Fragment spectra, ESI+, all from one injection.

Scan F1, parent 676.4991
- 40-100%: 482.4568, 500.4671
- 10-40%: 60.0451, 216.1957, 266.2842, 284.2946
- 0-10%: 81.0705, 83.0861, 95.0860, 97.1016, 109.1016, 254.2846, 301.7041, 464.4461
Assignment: Likely formula C36H69NO10 ([M+H]+, ion C36H70NO10+). Observed at 793 s.
Possible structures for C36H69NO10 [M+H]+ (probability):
- CCCCCCCCCCCCCCCC(O)C(COC1OC(C(=O)O)C(O)C(O)C1O)NC(=O)C(O)CCCCCCCCCC (in silico) 0.19
- none of these 0.81
Assigned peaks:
- 500.4671: C30H62NO4+
- 482.4568: C30H60NO3+
- 464.4461: C30H58NO2+
- 284.2946: C18H38NO+
- 266.2842: C18H36N+
- 254.2846: C17H36N+
- 216.1957: C12H26NO2+
- 109.1016: C8H13+
- 95.0860: C7H11+
- 83.0861: C6H11+
- 81.0705: C6H9+
- 60.0451: C2H6NO+

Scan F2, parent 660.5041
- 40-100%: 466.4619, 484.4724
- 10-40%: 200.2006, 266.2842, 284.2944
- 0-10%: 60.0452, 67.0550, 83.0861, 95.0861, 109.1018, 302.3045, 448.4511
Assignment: Likely formula C36H69NO9 ([M+H]+, ion C36H70NO9+). Likely class: Sphingolipids. Observed at 794 s.
Possible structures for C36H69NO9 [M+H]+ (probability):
- CCCCCCCCCCCCCCCC(O)C(COC1OC(C(=O)O)C(O)C(O)C1O)NC(=O)CCCCCCCCCCC (in silico) 0.20
- none of these 0.80
Assigned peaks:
- 484.4724: C30H62NO3+
- 466.4619: C30H60NO2+
- 448.4511: C30H58NO+
- 266.2842: C18H36N+
- 200.2006: C12H26NO+
- 60.0452: C2H6NO+

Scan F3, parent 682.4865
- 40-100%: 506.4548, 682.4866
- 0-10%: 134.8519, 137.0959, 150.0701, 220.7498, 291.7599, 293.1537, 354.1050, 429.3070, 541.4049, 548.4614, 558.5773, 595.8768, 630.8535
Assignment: Likely formula C36H69NO9 ([M+Na]+, ion C36H69NNaO9+). Likely class: Sphingolipids. This ion alone may not settle the call. Observed at 797 s.
Assigned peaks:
- 682.4866: precursor
- 506.4548: C30H61NNaO3+
- 293.1537: C20H21O2+
- 137.0959: C9H13O+

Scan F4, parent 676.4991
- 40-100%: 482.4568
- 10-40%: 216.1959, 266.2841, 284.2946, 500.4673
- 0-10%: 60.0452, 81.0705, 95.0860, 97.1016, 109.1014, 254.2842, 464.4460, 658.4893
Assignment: Likely formula C36H69NO10 ([M+H]+, ion C36H70NO10+). Observed at 799 s.
Possible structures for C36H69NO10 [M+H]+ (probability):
- CCCCCCCCCCCCCCCC(O)C(COC1OC(C(=O)O)C(O)C(O)C1O)NC(=O)C(O)CCCCCCCCCC (in silico) 0.19
- none of these 0.81
Assigned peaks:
- 500.4673: C30H62NO4+
- 482.4568: C30H60NO3+
- 464.4460: C30H58NO2+
- 284.2946: C18H38NO+
- 266.2841: C18H36N+
- 216.1959: C12H26NO2+
- 95.0860: C7H11+
- 81.0705: C6H9+
- 60.0452: C2H6NO+

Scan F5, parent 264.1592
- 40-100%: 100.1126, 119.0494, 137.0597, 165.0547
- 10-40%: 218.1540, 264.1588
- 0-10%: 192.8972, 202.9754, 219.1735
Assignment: Likely formula C15H21NO3 ([M+H]+, ion C15H22NO3+). Likely class: Carboxylic acids and derivatives. Observed at 799 s.
Possible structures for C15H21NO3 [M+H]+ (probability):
- 2-(cyclohexylamino)-2-(4-hydroxyphenyl)propanoic acid, CC(NC1CCCCC1)(C(=O)O)c1ccc(O)cc1 0.21
- none of these 0.79
Assigned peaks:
- 264.1588: precursor
- 218.1540: C14H20NO+
- 165.0547: C9H9O3+
- 137.0597: C8H9O2+
- 119.0494: C8H7O+
- 100.1126: C6H14N+

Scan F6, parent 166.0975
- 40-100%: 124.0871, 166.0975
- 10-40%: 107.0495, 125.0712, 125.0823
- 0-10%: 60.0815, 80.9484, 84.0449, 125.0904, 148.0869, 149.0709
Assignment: Likely formula C8H11N3O ([M+H]+, ion C8H12N3O+). Observed at 801 s.
Possible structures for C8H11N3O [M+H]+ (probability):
- N-(2,5-dimethylpyrimidin-4-yl)acetamide, CC(=O)Nc1nc(C)ncc1C (in silico) 0.09
- CC(=O)Nc1cnc(C)nc1C (in silico) 0.04
- CC(=O)Nc1nc(C)cnc1C (in silico) 0.04
- none of these 0.83
Assigned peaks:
- 166.0975: precursor
- 149.0709: C8H9N2O+
- 148.0869: C8H10N3+
- 125.0712: C6H9N2O+
- 124.0871: C6H10N3+
- 107.0495: C7H7O+
- 84.0449: C4H6NO+

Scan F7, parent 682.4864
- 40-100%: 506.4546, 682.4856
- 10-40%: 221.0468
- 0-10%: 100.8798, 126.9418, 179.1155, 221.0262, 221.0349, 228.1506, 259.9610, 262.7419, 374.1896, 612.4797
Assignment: Likely formula C36H69NO9 ([M+Na]+, ion C36H69NNaO9+). Likely class: Sphingolipids. This ion alone may not settle the call. Observed at 804 s.
Assigned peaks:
- 682.4856: precursor
- 506.4546: C30H61NNaO3+

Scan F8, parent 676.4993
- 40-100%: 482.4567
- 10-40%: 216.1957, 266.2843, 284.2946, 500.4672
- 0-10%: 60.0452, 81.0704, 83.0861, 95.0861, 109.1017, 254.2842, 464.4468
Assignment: Likely formula C36H69NO10 ([M+H]+, ion C36H70NO10+). Observed at 804 s.
Possible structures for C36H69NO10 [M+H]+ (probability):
- CCCCCCCCCCCCCCCC(O)C(COC1OC(C(=O)O)C(O)C(O)C1O)NC(=O)C(O)CCCCCCCCCC (in silico) 0.19
- none of these 0.81
Assigned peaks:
- 500.4672: C30H62NO4+
- 482.4567: C30H60NO3+
- 464.4468: C30H58NO2+
- 284.2946: C18H38NO+
- 266.2843: C18H36N+
- 216.1957: C12H26NO2+
- 95.0861: C7H11+
- 81.0704: C6H9+
- 60.0452: C2H6NO+

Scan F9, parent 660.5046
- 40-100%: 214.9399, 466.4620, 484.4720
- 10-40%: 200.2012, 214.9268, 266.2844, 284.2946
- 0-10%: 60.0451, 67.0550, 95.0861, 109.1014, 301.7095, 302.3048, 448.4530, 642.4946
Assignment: Likely formula C36H69NO9 ([M+H]+, ion C36H70NO9+). Likely class: Sphingolipids. Observed at 805 s.
Possible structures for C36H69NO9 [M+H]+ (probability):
- CCCCCCCCCCCCCCCC(O)C(COC1OC(C(=O)O)C(O)C(O)C1O)NC(=O)CCCCCCCCCCC (in silico) 0.20
- none of these 0.80
Assigned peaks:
- 642.4946: C36H68NO8+
- 484.4720: C30H62NO3+
- 466.4620: C30H60NO2+
- 448.4530: C30H58NO+
- 284.2946: C18H38NO+
- 266.2844: C18H36N+
- 200.2012: C12H26NO+
- 109.1014: C8H13+
- 95.0861: C7H11+
- 67.0550: C5H7+
- 60.0451: C2H6NO+

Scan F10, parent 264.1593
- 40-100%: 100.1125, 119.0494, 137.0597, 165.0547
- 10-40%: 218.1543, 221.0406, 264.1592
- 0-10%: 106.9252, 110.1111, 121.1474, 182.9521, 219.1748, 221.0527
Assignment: Likely formula C15H21NO3 ([M+H]+, ion C15H22NO3+). Likely class: Carboxylic acids and derivatives. Observed at 807 s.
Possible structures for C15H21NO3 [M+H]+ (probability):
- 2-(cyclohexylamino)-2-(4-hydroxyphenyl)propanoic acid, CC(NC1CCCCC1)(C(=O)O)c1ccc(O)cc1 0.21
- none of these 0.79
Assigned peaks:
- 264.1592: precursor
- 218.1543: C14H20NO+
- 165.0547: C9H9O3+
- 137.0597: C8H9O2+
- 119.0494: C8H7O+
- 100.1125: C6H14N+

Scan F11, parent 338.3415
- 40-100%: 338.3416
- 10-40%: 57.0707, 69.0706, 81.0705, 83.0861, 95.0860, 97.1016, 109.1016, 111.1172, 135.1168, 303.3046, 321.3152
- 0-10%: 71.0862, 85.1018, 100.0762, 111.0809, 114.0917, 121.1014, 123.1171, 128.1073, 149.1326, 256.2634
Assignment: Lipid FA 22:1 amide (C22H43NO, [M+H]+), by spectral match. Belongs to fatty acid amide. Observed at 810 s.
Assigned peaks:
- 338.3416: precursor
- 321.3152: C22H41O+
- 303.3046: C22H39+
- 149.1326: C11H17+
- 135.1168: C10H15+
- 128.1073: C7H14NO+
- 123.1171: C9H15+
- 121.1014: C9H13+
- 114.0917: C6H12NO+
- 111.1172: C8H15+
- 111.0809: C7H11O+
- 109.1016: C8H13+
- 100.0762: C5H10NO+
- 97.1016: C7H13+
- 95.0860: C7H11+
- 85.1018: C6H13+
- 83.0861: C6H11+
- 81.0705: C6H9+
- 71.0862: C5H11+
- 69.0706: C5H9+
- 57.0707: C4H9+

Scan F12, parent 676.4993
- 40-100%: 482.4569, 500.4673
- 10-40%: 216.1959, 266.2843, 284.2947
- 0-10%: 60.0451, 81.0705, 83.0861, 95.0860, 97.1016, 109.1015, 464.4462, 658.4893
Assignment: Likely formula C36H69NO10 ([M+H]+, ion C36H70NO10+). Observed at 810 s.
Possible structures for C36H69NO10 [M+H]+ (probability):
- CCCCCCCCCCCCCCCC(O)C(COC1OC(C(=O)O)C(O)C(O)C1O)NC(=O)C(O)CCCCCCCCCC (in silico) 0.19
- none of these 0.81
Assigned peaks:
- 500.4673: C30H62NO4+
- 482.4569: C30H60NO3+
- 464.4462: C30H58NO2+
- 284.2947: C18H38NO+
- 266.2843: C18H36N+
- 216.1959: C12H26NO2+
- 95.0860: C7H11+
- 81.0705: C6H9+
- 60.0451: C2H6NO+

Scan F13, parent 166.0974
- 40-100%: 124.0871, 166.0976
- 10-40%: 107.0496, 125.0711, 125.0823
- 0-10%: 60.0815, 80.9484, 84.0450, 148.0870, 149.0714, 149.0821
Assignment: Likely formula C8H11N3O ([M+H]+, ion C8H12N3O+). Observed at 811 s.
Possible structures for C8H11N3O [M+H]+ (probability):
- N-(2,5-dimethylpyrimidin-4-yl)acetamide, CC(=O)Nc1nc(C)ncc1C (in silico) 0.09
- CC(=O)Nc1cnc(C)nc1C (in silico) 0.04
- CC(=O)Nc1nc(C)cnc1C (in silico) 0.04
- none of these 0.83
Assigned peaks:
- 166.0976: precursor
- 149.0714: C8H9N2O+
- 148.0870: C8H10N3+
- 125.0711: C6H9N2O+
- 124.0871: C6H10N3+
- 107.0496: C7H7O+
- 84.0450: C4H6NO+

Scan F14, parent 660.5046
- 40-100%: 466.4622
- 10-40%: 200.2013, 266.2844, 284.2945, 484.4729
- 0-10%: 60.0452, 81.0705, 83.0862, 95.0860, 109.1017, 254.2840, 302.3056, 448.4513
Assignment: Likely formula C36H69NO9 ([M+H]+, ion C36H70NO9+). Likely class: Sphingolipids. Observed at 811 s.
Possible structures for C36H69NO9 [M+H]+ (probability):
- CCCCCCCCCCCCCCCC(O)C(COC1OC(C(=O)O)C(O)C(O)C1O)NC(=O)CCCCCCCCCCC (in silico) 0.20
- none of these 0.80
Assigned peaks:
- 484.4729: C30H62NO3+
- 466.4622: C30H60NO2+
- 448.4513: C30H58NO+
- 302.3056: C18H40NO2+
- 284.2945: C18H38NO+
- 266.2844: C18H36N+
- 200.2013: C12H26NO+
- 109.1017: C8H13+
- 95.0860: C7H11+
- 60.0452: C2H6NO+

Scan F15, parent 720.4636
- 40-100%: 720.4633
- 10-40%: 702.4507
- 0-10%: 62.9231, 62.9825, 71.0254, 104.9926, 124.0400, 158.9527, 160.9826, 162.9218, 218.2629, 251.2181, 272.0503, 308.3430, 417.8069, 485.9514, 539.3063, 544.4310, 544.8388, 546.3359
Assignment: Unassigned. Observed at 814 s.

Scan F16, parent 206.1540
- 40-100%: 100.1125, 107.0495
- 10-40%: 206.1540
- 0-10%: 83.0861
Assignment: Likely formula C13H19NO ([M+H]+, ion C13H20NO+). Likely class: Phenols. Observed at 815 s.
Possible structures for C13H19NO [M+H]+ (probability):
- 2-[(cyclohexylamino)methyl]phenol, Oc1ccccc1CNC1CCCCC1 0.46
- none of these 0.54
Assigned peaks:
- 206.1540: precursor
- 107.0495: C7H7O+
- 100.1125: C6H14N+

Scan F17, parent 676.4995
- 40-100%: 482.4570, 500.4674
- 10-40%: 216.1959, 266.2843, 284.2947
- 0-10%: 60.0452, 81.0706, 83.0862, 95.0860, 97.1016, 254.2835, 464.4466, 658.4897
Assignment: Likely formula C36H69NO10 ([M+H]+, ion C36H70NO10+). Observed at 816 s.
Possible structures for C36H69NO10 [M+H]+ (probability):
- CCCCCCCCCCCCCCCC(O)C(COC1OC(C(=O)O)C(O)C(O)C1O)NC(=O)C(O)CCCCCCCCCC (in silico) 0.19
- none of these 0.81
Assigned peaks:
- 500.4674: C30H62NO4+
- 482.4570: C30H60NO3+
- 464.4466: C30H58NO2+
- 284.2947: C18H38NO+
- 266.2843: C18H36N+
- 216.1959: C12H26NO2+
- 95.0860: C7H11+
- 81.0706: C6H9+
- 60.0452: C2H6NO+

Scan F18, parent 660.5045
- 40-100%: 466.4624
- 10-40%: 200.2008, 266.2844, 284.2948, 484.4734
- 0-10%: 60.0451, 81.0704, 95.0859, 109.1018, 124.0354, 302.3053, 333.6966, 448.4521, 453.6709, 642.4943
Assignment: Likely formula C36H69NO9 ([M+H]+, ion C36H70NO9+). Likely class: Sphingolipids. Observed at 817 s.
Possible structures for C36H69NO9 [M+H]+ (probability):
- CCCCCCCCCCCCCCCC(O)C(COC1OC(C(=O)O)C(O)C(O)C1O)NC(=O)CCCCCCCCCCC (in silico) 0.20
- none of these 0.80
Assigned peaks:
- 642.4943: C36H68NO8+
- 484.4734: C30H62NO3+
- 466.4624: C30H60NO2+
- 448.4521: C30H58NO+
- 302.3053: C18H40NO2+
- 284.2948: C18H38NO+
- 266.2844: C18H36N+
- 200.2008: C12H26NO+
- 95.0859: C7H11+
- 81.0704: C6H9+
- 60.0451: C2H6NO+

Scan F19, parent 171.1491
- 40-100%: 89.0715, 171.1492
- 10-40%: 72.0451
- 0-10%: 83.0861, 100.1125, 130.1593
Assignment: Likely formula C9H18N2O ([M+H]+, ion C9H19N2O+). Observed at 821 s.
Possible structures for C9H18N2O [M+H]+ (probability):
- 3-Cyclohexyl-1,1-dimethylurea, CN(C)C(=O)NC1CCCCC1 0.28
- none of these 0.72
Assigned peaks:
- 171.1492: precursor
- 100.1125: C6H14N+
- 89.0715: C3H9N2O+
- 83.0861: C6H11+
- 72.0451: C3H6NO+

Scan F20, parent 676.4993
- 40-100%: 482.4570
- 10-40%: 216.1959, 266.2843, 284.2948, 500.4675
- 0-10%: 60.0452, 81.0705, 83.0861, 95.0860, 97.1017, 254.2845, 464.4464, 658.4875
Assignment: Likely formula C36H69NO10 ([M+H]+, ion C36H70NO10+). Observed at 821 s.
Possible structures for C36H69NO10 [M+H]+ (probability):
- CCCCCCCCCCCCCCCC(O)C(COC1OC(C(=O)O)C(O)C(O)C1O)NC(=O)C(O)CCCCCCCCCC (in silico) 0.19
- none of these 0.81
Assigned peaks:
- 500.4675: C30H62NO4+
- 482.4570: C30H60NO3+
- 464.4464: C30H58NO2+
- 284.2948: C18H38NO+
- 266.2843: C18H36N+
- 216.1959: C12H26NO2+
- 97.1017: C7H13+
- 95.0860: C7H11+
- 81.0705: C6H9+
- 60.0452: C2H6NO+

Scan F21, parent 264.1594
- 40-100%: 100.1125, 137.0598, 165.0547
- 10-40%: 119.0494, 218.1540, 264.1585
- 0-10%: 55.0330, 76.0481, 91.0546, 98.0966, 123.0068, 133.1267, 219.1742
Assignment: Likely formula C15H21NO3 ([M+H]+, ion C15H22NO3+). Likely class: Carboxylic acids and derivatives. Observed at 822 s.
Possible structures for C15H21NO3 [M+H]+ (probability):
- 2-(cyclohexylamino)-2-(4-hydroxyphenyl)propanoic acid, CC(NC1CCCCC1)(C(=O)O)c1ccc(O)cc1 0.21
- none of these 0.79
Assigned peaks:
- 264.1585: precursor
- 218.1540: C14H20NO+
- 165.0547: C9H9O3+
- 137.0598: C8H9O2+
- 119.0494: C8H7O+
- 100.1125: C6H14N+
- 91.0546: C7H7+

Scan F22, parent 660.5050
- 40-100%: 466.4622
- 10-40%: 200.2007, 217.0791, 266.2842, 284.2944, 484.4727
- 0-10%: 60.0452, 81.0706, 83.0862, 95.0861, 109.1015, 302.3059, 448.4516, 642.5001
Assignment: Likely formula C36H69NO9 ([M+H]+, ion C36H70NO9+). Likely class: Sphingolipids. Observed at 824 s.
Possible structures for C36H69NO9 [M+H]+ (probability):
- CCCCCCCCCCCCCCCC(O)C(COC1OC(C(=O)O)C(O)C(O)C1O)NC(=O)CCCCCCCCCCC (in silico) 0.20
- none of these 0.80
Assigned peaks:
- 484.4727: C30H62NO3+
- 466.4622: C30H60NO2+
- 302.3059: C18H40NO2+
- 284.2944: C18H38NO+
- 266.2842: C18H36N+
- 200.2007: C12H26NO+
- 95.0861: C7H11+
- 83.0862: C6H11+
- 81.0706: C6H9+
- 60.0452: C2H6NO+

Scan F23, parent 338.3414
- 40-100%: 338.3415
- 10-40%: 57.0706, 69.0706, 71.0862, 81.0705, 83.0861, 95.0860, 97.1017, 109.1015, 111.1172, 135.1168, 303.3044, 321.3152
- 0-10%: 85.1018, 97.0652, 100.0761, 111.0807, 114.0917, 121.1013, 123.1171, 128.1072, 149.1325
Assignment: [M+H]+ of FA 22:1 amide, C22H43NO; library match, given at the level the spectrum supports. Compound class: fatty acid amide. Observed at 827 s.
Assigned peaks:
- 338.3415: precursor
- 321.3152: C22H41O+
- 303.3044: C22H39+
- 149.1325: C11H17+
- 135.1168: C10H15+
- 128.1072: C7H14NO+
- 123.1171: C9H15+
- 121.1013: C9H13+
- 114.0917: C6H12NO+
- 111.1172: C8H15+
- 111.0807: C7H11O+
- 109.1015: C8H13+
- 100.0761: C5H10NO+
- 97.1017: C7H13+
- 97.0652: C6H9O+
- 95.0860: C7H11+
- 85.1018: C6H13+
- 83.0861: C6H11+
- 81.0705: C6H9+
- 71.0862: C5H11+
- 69.0706: C5H9+
- 57.0706: C4H9+

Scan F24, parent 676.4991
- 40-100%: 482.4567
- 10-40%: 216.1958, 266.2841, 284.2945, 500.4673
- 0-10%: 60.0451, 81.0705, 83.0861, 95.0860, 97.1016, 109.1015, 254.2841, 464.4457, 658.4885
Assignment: Likely formula C36H69NO10 ([M+H]+, ion C36H70NO10+). Observed at 828 s.
Possible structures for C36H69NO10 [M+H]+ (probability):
- CCCCCCCCCCCCCCCC(O)C(COC1OC(C(=O)O)C(O)C(O)C1O)NC(=O)C(O)CCCCCCCCCC (in silico) 0.19
- none of these 0.81
Assigned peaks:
- 500.4673: C30H62NO4+
- 482.4567: C30H60NO3+
- 464.4457: C30H58NO2+
- 284.2945: C18H38NO+
- 266.2841: C18H36N+
- 216.1958: C12H26NO2+
- 95.0860: C7H11+
- 60.0451: C2H6NO+

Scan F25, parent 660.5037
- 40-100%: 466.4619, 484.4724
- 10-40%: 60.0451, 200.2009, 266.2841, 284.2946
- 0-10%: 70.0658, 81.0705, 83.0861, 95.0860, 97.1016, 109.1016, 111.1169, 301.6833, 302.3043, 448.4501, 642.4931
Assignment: Likely formula C36H69NO9 ([M+H]+, ion C36H70NO9+). Likely class: Sphingolipids. Observed at 830 s.
Possible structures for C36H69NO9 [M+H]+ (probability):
- CCCCCCCCCCCCCCCC(O)C(COC1OC(C(=O)O)C(O)C(O)C1O)NC(=O)CCCCCCCCCCC (in silico) 0.20
- none of these 0.80
Assigned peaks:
- 484.4724: C30H62NO3+
- 466.4619: C30H60NO2+
- 284.2946: C18H38NO+
- 266.2841: C18H36N+
- 200.2009: C12H26NO+
- 109.1016: C8H13+
- 95.0860: C7H11+
- 81.0705: C6H9+
- 60.0451: C2H6NO+

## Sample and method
Source given for the study: environmental samples
Preparation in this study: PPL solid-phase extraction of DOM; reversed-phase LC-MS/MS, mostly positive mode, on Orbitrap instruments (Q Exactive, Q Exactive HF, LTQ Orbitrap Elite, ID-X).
Method: laboratory 8
Material: algae extract 15% in marine DOM
Extract: PPL solid-phase extraction
Study: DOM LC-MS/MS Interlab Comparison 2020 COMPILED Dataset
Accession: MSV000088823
